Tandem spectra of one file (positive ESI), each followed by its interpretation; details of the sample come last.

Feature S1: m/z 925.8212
925.820 = 999 "precursor"
908.861 = 11
908.766 = 14
867.771 = 5 "C55H104NaO5+ (C3H6O lost)"
865.569 = 8
843.779 = 114
669.584 = 8
626.519 = 6
604.523 = 5
578.533 = 5
Assignment: Best ion formula, uncertain: C58H110NaO6+. Eluted at 669 s.

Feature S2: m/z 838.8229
838.819 = 390 "precursor"
821.794 = 104 "C53H105O5+ (NH3 lost)"
579.533 = 41
565.554 = 999 "C37H73O3+"
551.503 = 141
537.523 = 160 "C35H69O3+"
Assignment: Best ion formula, uncertain: C53H108NO5+. Eluted at 671 s.

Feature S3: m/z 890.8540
890.854 = 999 "precursor"
873.827 = 195 "C57H109O5+ (NH3 lost)"
645.616 = 24
631.567 = 39
619.598 = 48 "C41H79O3+"
617.586 = 906 "C41H77O3+"
603.533 = 108
593.583 = 31
591.570 = 976 "C39H75O3+"
589.556 = 67 "C39H73O3+"
577.517 = 20
565.567 = 35
563.539 = 98 "C37H71O3+"
551.501 = 89 "C35H67O4+"
537.524 = 61 "C35H69O3+"
Assignment: Best ion formula, uncertain: C57H112NO5+. Eluted at 672 s.

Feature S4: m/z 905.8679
895.794 = 70
888.927 = 70
888.873 = 122
888.801 = 76
856.853 = 154
649.513 = 139
632.616 = 103
632.589 = 174
632.561 = 95
631.594 = 103 "C37H79N2O5+"
617.574 = 58
606.622 = 77
606.548 = 999 "C38H72NO4+"
605.548 = 703 "C39H73O4+"
604.534 = 504
603.528 = 306
579.517 = 75
578.510 = 71 "C36H68NO4+"
577.542 = 85
577.515 = 111 "C37H69O4+"
551.500 = 83 "C35H67O4+"
59.064 = 132
Assignment: The ion is C57H113N2O5+. This ion alone may not settle the call. Eluted at 672 s.

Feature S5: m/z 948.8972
948.888 = 999 "precursor"
945.813 = 8
913.958 = 12
830.729 = 49
829.726 = 8
703.659 = 17 "C46H87O4+"
691.665 = 7
689.651 = 21
689.625 = 9
677.642 = 80 "C44H85O4+"
675.632 = 136 "C44H83O4+"
663.634 = 33
661.620 = 8
661.597 = 7
649.610 = 115 "C42H81O4+"
644.939 = 7
591.543 = 7
577.520 = 68 "C37H69O4+"
563.528 = 12
563.502 = 43 "C36H67O4+"
549.490 = 34 "C35H65O4+"
535.481 = 7
Assignment: triacylglycerol; TG 57:1; C60H114O6; [M+NH4]+. Eluted at 684 s.

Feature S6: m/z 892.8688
881.889 = 85
881.860 = 35
875.846 = 154 "C57H111O5+ (NH3 lost)"
875.748 = 43
875.706 = 34
857.730 = 29
857.700 = 98
843.845 = 28
827.677 = 77
808.786 = 24
647.638 = 25
621.619 = 127 "C41H81O3+"
619.599 = 999 "C41H79O3+"
605.549 = 48
593.587 = 435 "C39H77O3+"
591.579 = 56
591.542 = 23
577.513 = 92
575.385 = 23
563.541 = 54 "C37H71O3+"
537.512 = 35
323.100 = 31
Assignment: Best ion formula, uncertain: C57H114NO5+. Eluted at 687 s.

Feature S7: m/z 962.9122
962.912 = 999 "precursor"
945.882 = 7
691.658 = 23 "C45H87O4+"
689.645 = 268 "C45H85O4+"
663.630 = 286 "C43H83O4+"
661.613 = 16 "C43H81O4+"
605.547 = 6
577.518 = 277 "C37H69O4+"
549.485 = 11
Assignment: [M+NH4]+ of TG 58:1, C61H116O6 (rule-based lipid annotation). Eluted at 691 s.

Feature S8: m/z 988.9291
988.927 = 999 "precursor"
971.904 = 13
717.678 = 18 "C47H89O4+"
715.661 = 27 "C47H87O4+"
691.652 = 9
689.644 = 381 "C45H85O4+"
687.628 = 22 "C45H83O4+"
605.551 = 8
603.533 = 206 "C39H71O4+"
577.516 = 16 "C37H69O4+"
575.504 = 12
Assignment: Level 3: TG 60:2 | C63H118O6 | [M+NH4]+. Eluted at 692 s.

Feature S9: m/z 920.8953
920.900 = 999 "precursor"
903.877 = 144 "C59H115O5+ (NH3 lost)"
661.613 = 27
649.654 = 51
647.635 = 966 "C43H83O3+"
621.620 = 489 "C41H81O3+"
577.519 = 115
563.543 = 102
551.504 = 27
537.526 = 34
Assignment: Best ion formula, uncertain: C59H118NO5+. Eluted at 703 s.

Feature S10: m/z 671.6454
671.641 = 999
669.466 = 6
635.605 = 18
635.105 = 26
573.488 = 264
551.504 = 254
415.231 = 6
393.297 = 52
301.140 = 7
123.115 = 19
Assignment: Unassigned. Eluted at 735 s.

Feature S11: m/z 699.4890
699.492 = 999 "precursor"
639.173 = 5
601.512 = 248 "C37H70NaO4+ (H3PO4 lost)"
579.531 = 157 "C35H72NaO4+"
447.246 = 6
123.116 = 8
120.965 = 6
Assignment: Likely formula C37H73O8P ([M+Na]+, ion C37H73NaO8P+). Likely class: Glycerophospholipids. Eluted at 736 s.

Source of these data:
Source: Mus musculus
Treatment: adipocyte conditioned medium, palmitate + oleate
Material: macrophages
Genotype: wild type
Method: QTOF positive mode
Project: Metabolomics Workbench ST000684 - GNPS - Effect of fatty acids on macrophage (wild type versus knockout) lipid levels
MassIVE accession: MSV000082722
